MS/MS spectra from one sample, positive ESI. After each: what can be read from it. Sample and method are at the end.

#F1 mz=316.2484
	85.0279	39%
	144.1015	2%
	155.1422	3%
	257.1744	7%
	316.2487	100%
Fragments are those of a acylcarnitine. Mass fits CAR 10:0, C17H33NO4, as [M+H]+. Retention 294 s.
Peak assignments: m/z 316.2487 C17H34NO4+ (precursor); m/z 257.1744 C14H25O4+ (loss of C3H9N); m/z 155.1422 C10H19O+; m/z 144.1015 C7H14NO2+; m/z 85.0279 C4H5O2+

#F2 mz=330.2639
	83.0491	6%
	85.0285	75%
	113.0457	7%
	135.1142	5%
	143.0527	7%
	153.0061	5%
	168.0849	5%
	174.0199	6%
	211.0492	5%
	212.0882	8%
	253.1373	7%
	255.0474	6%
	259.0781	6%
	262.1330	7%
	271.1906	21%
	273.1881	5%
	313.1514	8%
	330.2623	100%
The ion is C18H36NO4+. Confidence 0.97. Retention 310 s.
Peak assignments: m/z 330.2623 C18H36NO4+ (precursor); m/z 271.1906 C15H27O4+ (loss of C3H9N); m/z 85.0285 C4H5O2+; m/z 83.0491 C5H7O+

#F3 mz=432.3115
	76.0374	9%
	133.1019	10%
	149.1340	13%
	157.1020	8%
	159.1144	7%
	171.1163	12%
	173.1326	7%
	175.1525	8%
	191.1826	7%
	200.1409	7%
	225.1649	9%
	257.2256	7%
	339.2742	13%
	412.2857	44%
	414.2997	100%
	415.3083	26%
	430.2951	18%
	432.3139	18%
The ion is C26H42NO4+. Confidence 0.98. Retention 285 s.
Peak assignments: m/z 432.3139 C26H42NO4+ (precursor); m/z 415.3083 C26H41NO3+•; m/z 414.2997 C26H40NO3+ (loss of H2O); m/z 257.2256 C19H29+; m/z 173.1326 C13H17+; m/z 171.1163 C13H15+; m/z 157.1020 C12H13+; m/z 133.1019 C10H13+

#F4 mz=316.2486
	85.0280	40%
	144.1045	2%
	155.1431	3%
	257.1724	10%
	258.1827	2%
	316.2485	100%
The ion is C17H34NO4+. Confidence 1.00. Retention 292 s.
Peak assignments: m/z 316.2485 C17H34NO4+ (precursor); m/z 155.1431 C10H19O+; m/z 85.0280 C4H5O2+

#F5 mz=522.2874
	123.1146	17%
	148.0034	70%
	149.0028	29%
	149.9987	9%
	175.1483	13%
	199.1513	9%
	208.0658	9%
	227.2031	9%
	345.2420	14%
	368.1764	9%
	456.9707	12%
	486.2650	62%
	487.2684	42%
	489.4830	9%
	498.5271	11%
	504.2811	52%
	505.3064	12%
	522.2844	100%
The ion is C26H45NNaO6S+. Likely class: Steroids and steroid derivatives. Confidence 0.99. Retention 299 s.
Peak assignments: m/z 522.2844 C26H45NNaO6S+ (precursor); m/z 345.2420 C22H33O3+; m/z 199.1513 C12H23S+; m/z 175.1483 C13H19+; m/z 149.9987 C5H5NNaOS+; m/z 149.0028 C6H6NaOS+

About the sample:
Organism or sample type: Homo sapiens
Mass spectrometer: maXis 4G
Preparation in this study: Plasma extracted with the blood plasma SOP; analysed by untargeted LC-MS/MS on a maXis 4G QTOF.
Material: blood plasma
Clinical group: liver cirrhosis
Data set: Nobel twin study blood plasma
